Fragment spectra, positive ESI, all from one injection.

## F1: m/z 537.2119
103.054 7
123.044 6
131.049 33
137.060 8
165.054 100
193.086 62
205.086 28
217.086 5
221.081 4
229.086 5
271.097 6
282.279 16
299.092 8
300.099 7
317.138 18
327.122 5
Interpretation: Formula only (level 4): ion C30H33O9+; adduct uncertain. Elutes at 13.5 min.
Fragment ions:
- 103.054 C8H7+
- 123.044 C7H7O2+
- 131.049 C9H7O+
- 137.060 C8H9O2+
- 165.054 C9H9O3+
- 193.086 C11H13O3+
- 205.086 C12H13O3+
- 217.086 C13H13O3+
- 221.081 C12H13O4+
- 229.086 C14H13O3+
- 299.092 C17H15O5+
- 317.138 C18H21O5+
- 327.122 C19H19O5+

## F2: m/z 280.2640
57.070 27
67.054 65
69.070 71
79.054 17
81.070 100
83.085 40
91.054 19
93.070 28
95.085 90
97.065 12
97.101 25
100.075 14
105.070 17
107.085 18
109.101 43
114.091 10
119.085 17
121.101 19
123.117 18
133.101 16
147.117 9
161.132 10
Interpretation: The ion is C18H34NO+. Confidence 1.00. Elutes at 13.9 min.
Fragment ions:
- 57.070 C4H9+
- 67.054 C5H7+
- 69.070 C5H9+
- 79.054 C6H7+
- 81.070 C6H9+
- 83.085 C6H11+
- 91.054 C7H7+
- 93.070 C7H9+
- 95.085 C7H11+
- 97.065 C6H9O+
- 97.101 C7H13+
- 100.075 C5H10NO+
- 105.070 C8H9+
- 107.085 C8H11+
- 109.101 C8H13+
- 114.091 C6H12NO+
- 119.085 C9H11+
- 121.101 C9H13+
- 123.117 C9H15+
- 133.101 C10H13+
- 147.117 C11H15+

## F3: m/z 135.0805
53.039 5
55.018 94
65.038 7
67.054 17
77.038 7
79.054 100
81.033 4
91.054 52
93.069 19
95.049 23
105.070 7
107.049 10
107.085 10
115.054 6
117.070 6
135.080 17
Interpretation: The ion is C9H11O+. Confidence 0.99. Elutes at 14.3 min.
Fragment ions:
- 53.039 C4H5+
- 55.018 C3H3O+
- 65.038 C5H5+
- 67.054 C5H7+
- 77.038 C6H5+
- 79.054 C6H7+
- 81.033 C5H5O+
- 91.054 C7H7+
- 93.069 C7H9+
- 95.049 C6H7O+
- 105.070 C8H9+
- 107.049 C7H7O+
- 107.085 C8H11+
- 117.070 C9H9+
- 135.080 C9H11O+ precursor

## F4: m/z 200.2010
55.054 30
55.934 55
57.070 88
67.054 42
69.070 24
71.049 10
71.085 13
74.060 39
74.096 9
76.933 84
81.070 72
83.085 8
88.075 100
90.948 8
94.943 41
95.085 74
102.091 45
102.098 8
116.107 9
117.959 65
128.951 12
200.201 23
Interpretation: C12H26NO+; most likely C12H25NO as [M+H]+. No structure assigned. Confidence 0.97. Elutes at 14.3 min.
Possible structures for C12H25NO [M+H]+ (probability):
- Dodecanamide, CCCCCCCCCCCC(N)=O: 0.21
- not listed: 0.79
Fragment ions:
- 55.054 C4H7+
- 57.070 C4H9+
- 67.054 C5H7+
- 69.070 C5H9+
- 71.049 C4H7O+
- 71.085 C5H11+
- 74.060 C3H8NO+
- 74.096 C4H12N+
- 81.070 C6H9+
- 83.085 C6H11+
- 88.075 C4H10NO+
- 95.085 C7H11+
- 102.091 C5H12NO+
- 116.107 C6H14NO+
- 200.201 C12H26NO+ precursor

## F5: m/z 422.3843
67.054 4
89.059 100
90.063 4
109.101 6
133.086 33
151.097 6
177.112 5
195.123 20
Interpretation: C23H52NO5+; most likely C23H48O5 as [M+NH4]+. No structure assigned. Class: Organooxygen compounds. Confidence 0.94. Elutes at 14.4 min.
Possible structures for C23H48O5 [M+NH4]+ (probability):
- 2-[2-[2-(2-pentadecoxyethoxy)ethoxy]ethoxy]ethanol, CCCCCCCCCCCCCCCOCCOCCOCCOCCO: 0.52
- not listed: 0.48
Fragment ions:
- 67.054 C5H7+
- 109.101 C8H13+
- 151.097 C6H15O4+
- 195.123 C8H19O5+

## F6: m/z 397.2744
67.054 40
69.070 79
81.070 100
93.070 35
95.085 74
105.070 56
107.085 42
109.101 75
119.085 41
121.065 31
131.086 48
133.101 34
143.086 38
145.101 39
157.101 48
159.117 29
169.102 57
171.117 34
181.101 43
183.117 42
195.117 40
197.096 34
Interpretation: Tentative composition C26H37O3+. Confidence 0.77. Elutes at 14.4 min.
Fragment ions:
- 67.054 C5H7+
- 69.070 C5H9+
- 81.070 C6H9+
- 93.070 C7H9+
- 95.085 C7H11+
- 105.070 C8H9+
- 107.085 C8H11+
- 109.101 C8H13+
- 119.085 C9H11+
- 121.065 C8H9O+
- 131.086 C10H11+
- 133.101 C10H13+
- 143.086 C11H11+
- 145.101 C11H13+
- 157.101 C12H13+
- 159.117 C12H15+
- 169.102 C13H13+
- 171.117 C13H15+
- 181.101 C14H13+
- 183.117 C14H15+
- 195.117 C15H15+
- 197.096 C14H13O+

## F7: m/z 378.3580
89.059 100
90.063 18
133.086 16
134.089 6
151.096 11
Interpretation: C21H48NO4+; most likely C21H44O4 as [M+NH4]+. No structure assigned. Class: Organooxygen compounds. Confidence 0.97. Elutes at 14.5 min.
Possible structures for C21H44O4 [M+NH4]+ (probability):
- 2-[2-(2-pentadecoxyethoxy)ethoxy]ethanol, CCCCCCCCCCCCCCCOCCOCCOCCO: 0.48
- not listed: 0.52
Fragment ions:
- 151.096 C6H15O4+

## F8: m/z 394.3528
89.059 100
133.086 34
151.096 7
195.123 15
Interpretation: C21H48NO5+; most likely C21H44O5 as [M+NH4]+. No structure assigned. Class: Organooxygen compounds. Confidence 0.97. Elutes at 14.5 min.
Possible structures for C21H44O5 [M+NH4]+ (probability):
- 2-[2-[2-(2-tridecoxyethoxy)ethoxy]ethoxy]ethanol, CCCCCCCCCCCCCOCCOCCOCCOCCO: 0.13
- 2-[2-[2-(2-tridecan-7-yloxyethoxy)ethoxy]ethoxy]ethanol, CCCCCCC(CCCCCC)OCCOCCOCCOCCO: 0.06
- CCCCCCCCCCCC(C)OCCOCCOCCOCCO (in silico): 0.04
- not listed: 0.77
Fragment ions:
- 151.096 C6H15O4+
- 195.123 C8H19O5+

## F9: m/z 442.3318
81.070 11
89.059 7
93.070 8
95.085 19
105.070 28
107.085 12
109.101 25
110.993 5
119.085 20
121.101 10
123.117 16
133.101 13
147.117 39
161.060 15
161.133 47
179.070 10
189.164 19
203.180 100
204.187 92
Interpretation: C28H44NO3+; most likely C28H40O3 as [M+NH4]+. No structure assigned. Confidence 0.85. Elutes at 14.5 min.
Fragment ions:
- 81.070 C6H9+
- 93.070 C7H9+
- 95.085 C7H11+
- 105.070 C8H9+
- 107.085 C8H11+
- 109.101 C8H13+
- 119.085 C9H11+
- 121.101 C9H13+
- 123.117 C9H15+
- 133.101 C10H13+
- 147.117 C11H15+
- 161.060 C10H9O2+
- 161.133 C12H17+
- 179.070 C10H11O3+
- 189.164 C14H21+
- 203.180 C15H23+
- 204.187 C15H24+•

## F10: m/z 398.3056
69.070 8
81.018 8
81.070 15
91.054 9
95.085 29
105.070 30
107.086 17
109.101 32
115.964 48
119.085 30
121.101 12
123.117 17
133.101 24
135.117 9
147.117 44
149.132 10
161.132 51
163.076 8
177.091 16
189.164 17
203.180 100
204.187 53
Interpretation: The ion is C26H40NO2+. Confidence 0.93. Elutes at 14.6 min.
Fragment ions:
- 69.070 C5H9+
- 81.070 C6H9+
- 91.054 C7H7+
- 95.085 C7H11+
- 105.070 C8H9+
- 107.086 C8H11+
- 109.101 C8H13+
- 119.085 C9H11+
- 121.101 C9H13+
- 123.117 C9H15+
- 133.101 C10H13+
- 135.117 C10H15+
- 147.117 C11H15+
- 149.132 C11H17+
- 161.132 C12H17+
- 163.076 C10H11O2+
- 177.091 C11H13O2+
- 189.164 C14H21+
- 203.180 C15H23+
- 204.187 C15H24+•

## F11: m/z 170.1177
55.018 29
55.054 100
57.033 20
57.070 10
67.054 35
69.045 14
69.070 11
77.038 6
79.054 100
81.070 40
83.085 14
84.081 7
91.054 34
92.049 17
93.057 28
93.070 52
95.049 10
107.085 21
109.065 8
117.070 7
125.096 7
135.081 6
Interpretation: The ion is C9H16NO2+. Confidence 0.99. Elutes at 14.7 min.
Fragment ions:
- 55.018 C3H3O+
- 55.054 C4H7+
- 57.033 C3H5O+
- 57.070 C4H9+
- 67.054 C5H7+
- 69.070 C5H9+
- 77.038 C6H5+
- 79.054 C6H7+
- 81.070 C6H9+
- 83.085 C6H11+
- 84.081 C5H10N+
- 91.054 C7H7+
- 92.049 C6H6N+
- 93.057 C6H7N+•
- 93.070 C7H9+
- 95.049 C6H7O+
- 107.085 C8H11+
- 109.065 C7H9O+
- 117.070 C9H9+
- 125.096 C8H13O+
- 135.081 C9H11O+

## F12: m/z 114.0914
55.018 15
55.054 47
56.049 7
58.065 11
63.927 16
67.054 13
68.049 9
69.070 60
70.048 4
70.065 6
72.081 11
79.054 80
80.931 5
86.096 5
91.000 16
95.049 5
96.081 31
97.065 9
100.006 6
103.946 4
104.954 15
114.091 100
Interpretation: The ion is C6H12NO+. Confidence 1.00. Elutes at 14.8 min.
Fragment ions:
- 55.018 C3H3O+
- 55.054 C4H7+
- 56.049 C3H6N+
- 58.065 C3H8N+
- 67.054 C5H7+
- 68.049 C4H6N+
- 69.070 C5H9+
- 70.065 C4H8N+
- 72.081 C4H10N+
- 79.054 C6H7+
- 86.096 C5H12N+
- 96.081 C6H10N+
- 97.065 C6H9O+
- 114.091 C6H12NO+ precursor

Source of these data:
Source: Piper
Acquired on: Orbitrap ID-X
Preparation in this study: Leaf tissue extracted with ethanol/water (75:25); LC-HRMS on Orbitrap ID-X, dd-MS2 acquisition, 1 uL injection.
Sample: extract: ethanol/water 75:25; material: leaf; method: LC-HRMS Orbitrap ID-X, dd-MS2, 1 uL injection
Study: Piper Plants LC-HRMS Screening
Keywords: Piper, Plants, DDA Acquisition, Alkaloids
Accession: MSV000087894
